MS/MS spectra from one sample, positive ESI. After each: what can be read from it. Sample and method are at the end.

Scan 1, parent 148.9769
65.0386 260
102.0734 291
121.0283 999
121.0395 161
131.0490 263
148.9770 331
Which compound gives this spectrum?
No confident match or formula. Retention time: 0.7 min.

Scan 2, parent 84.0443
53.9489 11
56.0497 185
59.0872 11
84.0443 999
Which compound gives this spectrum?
C4H6NO+; most likely C4H5NO as [M+H]+. No structure assigned. (p = 0.90). Retention time: 0.7 min.
Fragment ions: 84.0443: C4H6NO+ (precursor); 56.0497: C3H6N+ loss of CO
Ranked candidates for C4H5NO [M+H]+: 3-methylideneazetidin-2-one, C=C1CNC1=O, p=8%; 3-ethenylaziridin-2-one, C=CC1NC1=O, p=3%; allyl isocyanate, C=CCN=C=O, p=3%; something else, p=86%

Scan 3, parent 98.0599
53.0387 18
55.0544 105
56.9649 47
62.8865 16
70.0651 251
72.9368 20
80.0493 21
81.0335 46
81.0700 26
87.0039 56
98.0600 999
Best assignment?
Composition C5H8NO+; not identified further. (p = 1.00). Retention time: 0.6 min.
Fragment ions: 98.0600: C5H8NO+ (precursor); 81.0335: C5H5O+ loss of NH3; 80.0493: C5H6N+ loss of H2O; 70.0651: C4H8N+ loss of CO; 55.0544: C4H7+ loss of HNCO; 53.0387: C4H5+ loss of CH3NO

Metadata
Species: Komagataella phaffii
MS platform: Q Exactive HF
Run details: method: reverse phase, positive mode, DDA, Q Exactive HF
Data set: Komagataella phaffii metabolites RP ACN
